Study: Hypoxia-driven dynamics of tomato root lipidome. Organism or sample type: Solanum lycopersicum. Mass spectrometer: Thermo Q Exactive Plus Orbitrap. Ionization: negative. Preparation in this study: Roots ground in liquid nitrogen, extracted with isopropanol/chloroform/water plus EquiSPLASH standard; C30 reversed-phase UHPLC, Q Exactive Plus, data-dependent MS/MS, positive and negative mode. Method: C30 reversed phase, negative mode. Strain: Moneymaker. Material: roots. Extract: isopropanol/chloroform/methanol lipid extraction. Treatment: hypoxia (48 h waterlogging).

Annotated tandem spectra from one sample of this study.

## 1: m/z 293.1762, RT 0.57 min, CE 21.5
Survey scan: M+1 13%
71.012 : 7, 171.000 : 5, 200.858 : 20, 220.146 : 8, 221.154 : 58 C14H21O2- (C3H4O2 lost), 236.105 : 100 C13H16O4-•, 293.177 : 41 precursor
Likely formula C17H26O4 ([M-H]-, ion C17H25O4-). Confidence 0.98.
Candidates for C17H26O4 [M-H]-, with the chance of each: 37% CC(C)(C)C1=CC(O)(CCC(=O)O)C=C(C(C)(C)C)C1=O | 4% CCOC(=O)C1=CC(O)(C(C)(C)C)C(=O)C(C(C)(C)C)=C1 | 4% (3,5-ditert-butyl-4-hydroxyphenyl) 3-hydroxypropanoate, CC(C)(C)c1cc(OC(=O)CCO)cc(C(C)(C)C)c1O | 55% not listed

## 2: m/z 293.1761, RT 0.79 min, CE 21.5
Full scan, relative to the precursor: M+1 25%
67.091 : 5, 70.097 : 6, 76.034 : 5, 200.859 : 10, 220.146 : 8, 221.155 : 56 C14H21O2- (C3H4O2 lost), 236.105 : 100 C13H16O4-•, 293.177 : 37 precursor
Likely formula C17H26O4 ([M-H]-, ion C17H25O4-). Confidence 0.97.
Candidates for C17H26O4 [M-H]-, with the chance of each: 36% CC(C)(C)C1=CC(O)(CCC(=O)O)C=C(C(C)(C)C)C1=O | 4% CCOC(=O)C1=CC(O)(C(C)(C)C)C(=O)C(C(C)(C)C)=C1 | 4% (3,5-ditert-butyl-4-hydroxyphenyl) 3-hydroxypropanoate, CC(C)(C)c1cc(OC(=O)CCO)cc(C(C)(C)C)c1O | 56% not listed

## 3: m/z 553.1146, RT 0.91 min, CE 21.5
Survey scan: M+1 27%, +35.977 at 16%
112.984 : 1, 355.214 : 1, 401.102 : 1 C24H17O6-, 425.104 : 1 C26H17O6-, 467.115 : 1, 469.094 : 1 C27H17O8- (C4H4O2 lost), 477.096 : 1, 485.123 : 1, 507.353 : 1, 509.124 : 21 C30H21O8- (CO2 lost), 553.115 : 100 precursor
Likely formula C31H22O10 ([M-H]-, ion C31H21O10-). Confidence 0.92.

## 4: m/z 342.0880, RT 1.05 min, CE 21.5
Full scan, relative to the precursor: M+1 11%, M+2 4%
134.046 : 100 C4H8NO4-, 149.936 : 1, 172.105 : 1, 200.020 : 1, 240.133 : 2, 254.149 : 1, 296.082 : 16 C11H14N5O3S- (CH2O2 lost), 306.178 : 2, 324.189 : 2
The ion is C12H16N5O5S-. Likely class: 5'-deoxyribonucleosides. Confidence 1.00.

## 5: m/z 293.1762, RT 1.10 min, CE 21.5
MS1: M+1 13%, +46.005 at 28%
71.012 : 8, 220.147 : 9, 221.154 : 64 C14H21O2- (C3H4O2 lost), 236.105 : 100 C13H16O4-•, 237.111 : 1, 275.108 : 2, 293.176 : 46 precursor
The ion is C17H25O4-. Confidence 1.00.

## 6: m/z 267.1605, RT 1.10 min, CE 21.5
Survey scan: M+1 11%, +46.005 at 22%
59.012 : 34, 101.059 : 24, 141.091 : 26, 165.091 : 2, 205.160 : 1, 207.139 : 1, 210.089 : 2, 219.036 : 1, 221.082 : 4, 221.155 : 1, 223.134 : 5 C13H19O3- (C2H4O lost), 223.170 : 100 C14H23O2- (CO2 lost), 225.149 : 4, 239.165 : 4 C14H23O3- (CO lost), 249.149 : 2, 267.160 : 95 precursor
The ion is C15H23O4-. Confidence 0.99.

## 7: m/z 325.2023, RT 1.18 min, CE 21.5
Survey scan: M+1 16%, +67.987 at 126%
59.012 : 1, 69.937 : 3, 69.941 : 3, 101.059 : 1, 125.096 : 8, 129.054 : 2, 151.075 : 2, 153.091 : 3, 155.106 : 1, 163.112 : 1, 171.102 : 5 C9H15O3-, 183.101 : 1, 201.113 : 1, 209.118 : 6 C12H17O3-, 211.134 : 1, 225.113 : 3, 227.128 : 1, 235.170 : 20 C15H23O2- (C3H6O3 lost), 245.191 : 2, 263.172 : 1, 263.201 : 5 C17H27O2- (CH2O3 lost), 279.161 : 1, 279.195 : 1, 281.181 : 1, 281.212 : 5 C17H29O3- (CO2 lost), 289.181 : 3 C18H25O3- (2 H2O lost), 297.207 : 1, 307.192 : 64 C18H27O4- (H2O lost), 325.203 : 100 precursor
Likely formula C18H30O5 ([M-H]-, ion C18H29O5-). Confidence 0.95.

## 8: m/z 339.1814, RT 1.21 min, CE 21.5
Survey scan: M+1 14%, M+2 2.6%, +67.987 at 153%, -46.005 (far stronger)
61.032 : 4, 71.012 : 4, 75.007 : 5, 98.991 : 3, 116.928 : 5, 125.096 : 5, 163.112 : 5, 169.086 : 19 C9H13O3-, 171.102 : 8 C9H15O3-, 221.155 : 35 C14H21O2-, 236.106 : 53 C13H16O4-•, 267.141 : 5, 277.217 : 6, 293.177 : 100 C17H25O4- (CH2O2 lost), 295.063 : 11, 295.194 : 6, 295.229 : 11, 321.207 : 14, 327.055 : 5
The ion is C18H27O6-. Confidence 0.99.

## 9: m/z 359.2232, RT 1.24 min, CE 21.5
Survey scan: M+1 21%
99.080 : 6, 113.096 : 9, 115.075 : 2, 127.075 : 2, 129.091 : 2, 141.091 : 10, 157.086 : 9, 179.107 : 100 C11H15O2-, 185.082 : 1
The ion is C22H31O4-. Confidence 0.95.

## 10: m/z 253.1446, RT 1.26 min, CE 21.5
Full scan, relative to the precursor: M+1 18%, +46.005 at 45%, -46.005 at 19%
96.967 : 1, 151.075 : 1, 181.159 : 1, 196.074 : 1, 207.138 : 4, 209.154 : 38 C13H21O2- (CO2 lost), 209.190 : 14, 225.150 : 1, 253.145 : 100 precursor
The ion is C14H21O4-. Confidence 1.00.

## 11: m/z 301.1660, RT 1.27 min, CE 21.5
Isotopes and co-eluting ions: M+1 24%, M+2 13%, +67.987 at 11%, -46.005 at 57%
59.012 : 22, 101.059 : 39, 115.075 : 6, 143.107 : 6, 183.138 : 9 C11H19O2-, 211.133 : 17 C12H19O3- (C3H6O3 lost), 228.276 : 5, 237.149 : 34 C14H21O3- (CH2O2 + H2O lost), 255.121 : 6, 255.160 : 100 C14H23O4- (CH2O2 lost), 255.187 : 8, 292.739 : 5, 301.169 : 8
The ion is C15H25O6-. Confidence 0.99.

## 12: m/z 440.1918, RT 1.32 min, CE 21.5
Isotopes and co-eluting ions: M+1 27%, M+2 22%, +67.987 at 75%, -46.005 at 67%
99.007 : 2, 144.923 : 1, 175.024 : 5 C6H7O6-, 176.028 : 3, 294.172 : 3, 332.187 : 2, 334.166 : 100 C18H24NO5-, 350.197 : 1, 378.792 : 1, 394.187 : 24 C20H28NO7- (CH2O2 lost), 395.107 : 3
The ion is C21H30NO9-. Confidence 1.00.

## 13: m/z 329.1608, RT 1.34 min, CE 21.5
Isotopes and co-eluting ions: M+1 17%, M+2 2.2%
65.937 : 7, 125.041 : 8, 144.959 : 8, 168.872 : 8, 171.101 : 11, 181.983 : 8, 211.171 : 20 C13H23O2-, 221.154 : 78 C14H21O2-, 236.106 : 9, 239.165 : 86 C14H23O3- (C2H2O4 lost), 283.155 : 100 C15H23O5- (CH2O2 lost), 293.176 : 29
The ion is C16H25O7-. Confidence 1.00.

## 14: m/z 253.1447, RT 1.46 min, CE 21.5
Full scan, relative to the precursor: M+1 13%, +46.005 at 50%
105.111 : 2, 173.069 : 2, 196.073 : 2, 209.155 : 19 C13H21O2- (CO2 lost), 209.190 : 17, 253.145 : 100 precursor
The ion is C14H21O4-. Confidence 0.95.

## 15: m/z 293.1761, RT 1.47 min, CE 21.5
71.012 : 7, 112.984 : 5, 121.101 : 3, 171.102 : 6 C9H15O3-, 193.159 : 2, 220.147 : 9, 221.132 : 2, 221.154 : 61 C14H21O2- (C3H4O2 lost), 236.105 : 100 C13H16O4-•, 236.143 : 1, 249.186 : 2, 275.202 : 20, 293.176 : 46 precursor
Likely formula C17H26O4 ([M-H]-, ion C17H25O4-). Confidence 0.97.
Candidates for C17H26O4 [M-H]-, with the chance of each: 36% CC(C)(C)C1=CC(O)(CCC(=O)O)C=C(C(C)(C)C)C1=O | 4% CCOC(=O)C1=CC(O)(C(C)(C)C)C(=O)C(C(C)(C)C)=C1 | 4% (3,5-ditert-butyl-4-hydroxyphenyl) 3-hydroxypropanoate, CC(C)(C)c1cc(OC(=O)CCO)cc(C(C)(C)C)c1O | 56% not listed

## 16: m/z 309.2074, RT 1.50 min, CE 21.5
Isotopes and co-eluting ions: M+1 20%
83.049 : 3, 115.075 : 2, 125.096 : 1, 137.096 : 11, 151.112 : 1, 153.091 : 3, 155.107 : 26, 169.123 : 1, 171.102 : 26 C9H15O3-, 185.117 : 3, 193.123 : 17 C12H17O2-, 209.118 : 11 C12H17O3-, 211.134 : 2, 247.206 : 5 C17H27O- (CH2O3 lost), 263.201 : 3, 265.217 : 6 C17H29O2- (CO2 lost), 281.212 : 2, 291.197 : 85 C18H27O3- (H2O lost), 309.208 : 100 precursor
Likely formula C18H30O4 ([M-H]-, ion C18H29O4-). Confidence 0.99.

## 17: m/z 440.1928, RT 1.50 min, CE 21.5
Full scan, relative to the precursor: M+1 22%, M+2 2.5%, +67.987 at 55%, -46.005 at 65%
99.007 : 1, 112.004 : 2, 294.171 : 3, 332.187 : 1, 334.166 : 100 C18H24NO5-, 394.187 : 26 C20H28NO7- (CH2O2 lost)
The ion is C21H30NO9-. Confidence 1.00.

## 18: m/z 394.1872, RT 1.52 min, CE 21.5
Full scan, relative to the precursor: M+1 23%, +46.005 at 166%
99.007 : 2, 112.003 : 5, 276.160 : 1, 294.171 : 4, 334.166 : 100 C18H24NO5- (C2H4O2 lost), 394.187 : 4 precursor
Best ion formula, uncertain: C20H28NO7-. Confidence 0.78.
